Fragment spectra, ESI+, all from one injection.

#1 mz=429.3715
strong (>30%): 165.090 [C10H13O2+]
medium (5-30%): 95.086 [C7H11+] 122.103 123.113 137.062 139.115 149.095 175.111 [C12H15O+] 177.087 177.120 178.165 179.111 187.153 191.103 202.093 203.126 204.108 205.125 215.171 218.122 219.137 [C14H19O2+] 260.210 261.039 271.201 367.192 384.332 401.351 427.303
Call: Composition C29H49O2+; not identified further. It comes off at 9.2 min.

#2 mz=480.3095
strong (>30%): 308.293 [C20H38NO+] 339.287 [C21H39O3+]
medium (5-30%): 265.252 [C18H33O+] 340.288
weak (<5%): 129.053
Call: Level 3: LPE 18:1 | C23H46NO7P | [M+H]+. It comes off at 6.4 min.

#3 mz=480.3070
strong (>30%): 308.294 [C20H38NO+] 339.287 [C21H39O3+]
medium (5-30%): 104.105 309.293 340.292
weak (<5%): 265.245
Call: Level 3: LPE 18:1 | C23H46NO7P | [M+H]+. It comes off at 6.4 min.

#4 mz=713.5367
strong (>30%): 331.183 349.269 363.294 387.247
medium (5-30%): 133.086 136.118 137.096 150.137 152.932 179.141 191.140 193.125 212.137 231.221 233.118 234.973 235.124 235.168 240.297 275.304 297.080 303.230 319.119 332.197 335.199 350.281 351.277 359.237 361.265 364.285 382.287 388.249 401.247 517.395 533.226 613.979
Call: Unknown. It comes off at 9.4 min.

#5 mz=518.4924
strong (>30%): 262.252 [C18H32N+]
medium (5-30%): 104.970 120.089 123.096 135.968 136.114 173.095 [C12H13O+] 237.933 252.263 256.275 257.258 263.255 265.252 [C18H33O+] 280.260 281.272 349.263 349.280 351.280 469.311 515.307 515.347 518.490 [C34H64NO2+ (precursor)]
weak (<5%): 207.098 316.025
Call: Composition C34H64NO2+; not identified further. It comes off at 9.6 min.

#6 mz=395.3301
strong (>30%): 155.084 157.102 [C12H13+] 159.116 [C12H15+] 169.101 [C13H13+] 181.100 [C14H13+] 183.117 [C14H15+] 185.132 [C14H17+] 195.117 [C15H15+] 197.133 [C15H17+] 209.132 [C16H17+] 211.148 [C16H19+] 213.164 [C16H21+] 223.145 237.160 251.181 [C19H23+] 253.193 269.188 [C19H25O+] 377.317 [C28H41+ (loss of H2O)]
medium (5-30%): 95.087 119.083 121.102 [C9H13+] 133.100 145.094 158.104 170.107 171.117 [C13H15+] 199.149 [C15H19+] 212.154 225.159 235.148 239.182 250.165 252.186 265.197 [C20H25+] 293.227 [C22H29+] 307.238
Call: Composition C28H43O+; not identified further. It comes off at 8.2 min.

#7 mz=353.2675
strong (>30%): 165.128 [C11H17O+] 289.255 [C20H33O+ (loss of CH2O2 + H2O)] 335.256 [C21H35O3+ (loss of H2O)]
medium (5-30%): 95.049 [C6H7O+] 105.069 [C8H9+] 107.088 109.069 109.100 [C8H13+] 111.049 119.088 121.102 [C9H13+] 123.080 [C8H11O+] 133.100 [C10H13+] 135.083 137.132 [C10H17+] 145.099 149.094 150.099 159.116 [C12H15+] 163.155 171.116 [C13H15+] 173.132 [C13H17+] 177.128 [C12H17O+] 179.138 191.186 201.129 205.159 [C14H21O+] 209.186 210.194 223.174 279.197 [C17H27O3+ (loss of C4H10O)] 290.251 307.264 [C20H35O2+ (loss of CH2O2)] 317.241 334.281 336.264
Call: Composition C21H37O4+; not identified further. It comes off at 6.4 min.

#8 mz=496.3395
strong (>30%): 184.073 [C5H15NO4P+]
medium (5-30%): 104.106 [C5H14NO+] 124.908 125.003 131.004 143.013 165.939 166.057 269.157 402.154
weak (<5%): 105.067 158.991 183.104 209.022 245.079 263.138 282.031 304.168 407.206
Call: lysophosphatidylcholine; LPC 16:0; C24H50NO7P; [M+H]+. Branching and the place of the chain on the backbone are not determined. It comes off at 6.0 min.

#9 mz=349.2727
strong (>30%): 179.142 [C12H19O+]
medium (5-30%): 123.080 [C8H11O+] 180.146 293.211 [C18H29O3+ (loss of C4H8)] 349.272 [C22H37O3+ (precursor)]
weak (<5%): 109.064 [C7H9O+]
Call: Composition C22H37O3+; not identified further. It comes off at 9.6 min.

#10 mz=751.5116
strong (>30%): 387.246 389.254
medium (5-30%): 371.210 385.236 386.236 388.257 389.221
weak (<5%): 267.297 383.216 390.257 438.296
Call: Not annotated. It comes off at 6.1 min.

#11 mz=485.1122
strong (>30%): 485.112 [C23H21F3N2NaO3S+ (precursor)]
medium (5-30%): 117.068 208.032 210.035 223.066 225.048 226.050 227.034 228.049 269.003 281.046 282.047 283.050 299.060 300.062 301.054 302.060 483.307
weak (<5%): 103.041 134.098 [C6H13FNO+] 157.096 170.027 [C7H8NO2S+] 174.139 175.140 207.028 209.034 210.111 222.134 224.077 230.011 [C6H7F3NO3S+] 253.160 [C18H21O+] 284.045 285.015 286.005 337.268 357.238
Call: Composition C23H21F3N2NaO3S+; not identified further. This ion alone may not settle the call. It comes off at 7.2 min.

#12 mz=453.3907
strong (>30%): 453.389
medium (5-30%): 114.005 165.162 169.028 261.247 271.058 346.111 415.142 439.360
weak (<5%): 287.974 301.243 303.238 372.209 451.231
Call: No confident match or formula. It comes off at 9.0 min.

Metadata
Source: Oculina patagonica
MS platform: maXis
Treatment: coral with the two vibrios in separate membranes
Material: coral tissue
Method: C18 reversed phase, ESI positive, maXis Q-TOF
Setting: 28 °C
Study: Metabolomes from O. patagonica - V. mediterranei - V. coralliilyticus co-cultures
Keywords: Coral, vibrio, Coral bleaching
MassIVE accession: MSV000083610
